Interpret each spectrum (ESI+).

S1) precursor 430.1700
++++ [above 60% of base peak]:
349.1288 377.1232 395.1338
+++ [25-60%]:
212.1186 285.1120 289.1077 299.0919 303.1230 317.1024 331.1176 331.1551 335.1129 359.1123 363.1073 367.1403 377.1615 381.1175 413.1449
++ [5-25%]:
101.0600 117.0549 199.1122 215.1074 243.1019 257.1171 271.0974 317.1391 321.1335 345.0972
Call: Fragment formulas: 395.1338 C19H23O9+, 377.1232 C19H21O8+, 349.1288 C18H21O7+, 331.1176 C18H19O6+. Likely formula C19H24O10 ([M+NH4]+, ion C19H28NO10+). RT 247 s.

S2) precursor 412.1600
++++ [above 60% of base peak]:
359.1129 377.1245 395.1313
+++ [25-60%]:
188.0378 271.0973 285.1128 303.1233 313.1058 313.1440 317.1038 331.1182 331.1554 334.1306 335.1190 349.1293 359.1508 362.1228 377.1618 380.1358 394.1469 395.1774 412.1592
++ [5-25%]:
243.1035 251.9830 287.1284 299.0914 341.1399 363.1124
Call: Fragment formulas: 377.1245 C19H21O8+, 359.1129 C19H19O7+, 349.1293 C18H21O7+, 331.1182 C18H19O6+. Ion formula C19H26NO9+; adduct and structure open. RT 249 s.

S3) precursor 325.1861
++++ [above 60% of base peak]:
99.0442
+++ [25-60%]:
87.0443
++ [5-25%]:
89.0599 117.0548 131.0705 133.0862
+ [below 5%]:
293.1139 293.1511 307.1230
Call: Fragments: 99.0442 C5H7O2+, 87.0443 C4H7O2+. Likely formula C14H28O8 ([M+H]+, ion C14H29O8+). RT 250 s.
Ranked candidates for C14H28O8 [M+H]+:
  14% COC(=O)CCOCCOCCOCCOCCOCCO
  86% none of these

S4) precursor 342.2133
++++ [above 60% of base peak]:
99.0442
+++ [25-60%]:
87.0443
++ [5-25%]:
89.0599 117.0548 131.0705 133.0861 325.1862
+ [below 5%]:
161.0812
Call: Assigned ions: 99.0442 C5H7O2+, 87.0443 C4H7O2+. Likely formula C14H28O8 ([M+NH4]+, ion C14H32NO8+). RT 250 s.
Ranked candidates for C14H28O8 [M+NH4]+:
  23% COC(=O)CCOCCOCCOCCOCCOCCO
  77% none of these

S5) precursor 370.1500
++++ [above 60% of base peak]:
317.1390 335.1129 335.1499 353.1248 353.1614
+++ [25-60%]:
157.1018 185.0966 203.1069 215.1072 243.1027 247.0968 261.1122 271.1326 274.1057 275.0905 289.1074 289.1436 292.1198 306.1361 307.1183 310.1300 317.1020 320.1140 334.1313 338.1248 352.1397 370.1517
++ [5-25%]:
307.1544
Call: Main product ions: 353.1248 C17H21O8+, 352.1397 C17H22NO7+, 338.1248 C16H20NO7+, 335.1129 C17H19O7+, 307.1183 C16H19O6+, 289.1074 C16H17O5+. Ion formula C17H24NO8+; adduct and structure open. RT 254 s.

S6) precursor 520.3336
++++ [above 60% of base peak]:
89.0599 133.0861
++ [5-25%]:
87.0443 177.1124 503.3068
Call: Peaks explained: 503.3068 C22H47O12+, 177.1124 C8H17O4+, 133.0861 C6H13O3+, 89.0599 C4H9O2+, 87.0443 C4H7O2+. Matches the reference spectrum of undecaethylene glycol. Formula C22H46O12, ion [M+NH4]+, structure OCCOCCOCCOCCOCCOCCOCCOCCOCCOCCOCCO. Class: Organic oxygen compounds > Organooxygen compounds. RT 256 s.

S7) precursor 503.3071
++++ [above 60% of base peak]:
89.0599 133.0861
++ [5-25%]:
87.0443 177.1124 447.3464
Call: Main product ions: 177.1124 C8H17O4+, 133.0861 C6H13O3+, 89.0599 C4H9O2+. Formula C22H46O12, ion [M+H]+. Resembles undecaethylene glycol (OCCOCCOCCOCCOCCOCCOCCOCCOCCOCCOCCO) but not peak for peak; possibly an isomer. Belongs to Organooxygen compounds. RT 256 s.

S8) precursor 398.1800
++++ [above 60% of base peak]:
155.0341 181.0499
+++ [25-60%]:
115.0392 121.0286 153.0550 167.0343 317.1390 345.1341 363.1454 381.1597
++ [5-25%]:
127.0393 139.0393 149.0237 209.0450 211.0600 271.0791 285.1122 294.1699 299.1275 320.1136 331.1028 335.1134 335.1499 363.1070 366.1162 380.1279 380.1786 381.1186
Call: Main product ions: 363.1454 C19H23O7+, 345.1341 C19H21O6+, 181.0499 C9H9O4+, 167.0343 C8H7O4+, 155.0341 C7H7O4+, 153.0550 C8H9O3+. Likely formula C19H24O8 ([M+NH4]+, ion C19H28NO8+). RT 260 s.

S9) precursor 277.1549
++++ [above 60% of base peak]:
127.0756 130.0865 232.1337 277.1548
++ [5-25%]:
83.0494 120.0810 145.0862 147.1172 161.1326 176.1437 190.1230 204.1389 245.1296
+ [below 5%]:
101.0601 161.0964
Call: Assigned ions: 232.1337 C14H18NO2+, 130.0865 C6H12NO2+, 127.0756 C7H11O2+, 120.0810 C8H10N+. Likely formula C15H20N2O3 ([M+H]+, ion C15H21N2O3+). RT 261 s.

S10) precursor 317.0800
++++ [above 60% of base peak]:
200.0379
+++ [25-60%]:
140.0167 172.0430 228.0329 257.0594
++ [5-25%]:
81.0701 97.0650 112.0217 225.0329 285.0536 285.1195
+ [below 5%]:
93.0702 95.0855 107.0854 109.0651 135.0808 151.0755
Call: Fragments: 257.0594 C10H13N2O4S+, 200.0379 C8H10NO3S+, 172.0430 C7H10NO2S+, 140.0167 C6H6NOS+. Likely formula C12H16N2O6S ([M+H]+, ion C12H17N2O6S+). Class: Carboxylic acids and derivatives. RT 263 s.
Ranked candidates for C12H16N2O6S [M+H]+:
  11% COC(=O)CNC(=O)C1CSC2(C(=O)OC)CCC(=O)N12 (in silico)
  89% none of these

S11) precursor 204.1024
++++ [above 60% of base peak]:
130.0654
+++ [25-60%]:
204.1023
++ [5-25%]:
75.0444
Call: Assigned ions: 130.0654 C9H8N+, 75.0444 C3H7O2+. Ion formula C12H14NO2+; adduct and structure open. RT 264 s.

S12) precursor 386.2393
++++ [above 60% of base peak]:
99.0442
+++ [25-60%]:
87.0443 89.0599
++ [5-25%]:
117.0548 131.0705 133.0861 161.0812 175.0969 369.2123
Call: Peaks explained: 133.0861 C6H13O3+, 131.0705 C6H11O3+, 117.0548 C5H9O3+, 99.0442 C5H7O2+, 89.0599 C4H9O2+, 87.0443 C4H7O2+. Likely formula C16H32O9 ([M+NH4]+, ion C16H36NO9+). RT 265 s.
Ranked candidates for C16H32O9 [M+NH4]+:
  27% COC(=O)CCOCCOCCOCCOCCOCCOCCO
  73% none of these

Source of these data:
Source given for the study: environmental samples
Mass spectrometer: Q Exactive
This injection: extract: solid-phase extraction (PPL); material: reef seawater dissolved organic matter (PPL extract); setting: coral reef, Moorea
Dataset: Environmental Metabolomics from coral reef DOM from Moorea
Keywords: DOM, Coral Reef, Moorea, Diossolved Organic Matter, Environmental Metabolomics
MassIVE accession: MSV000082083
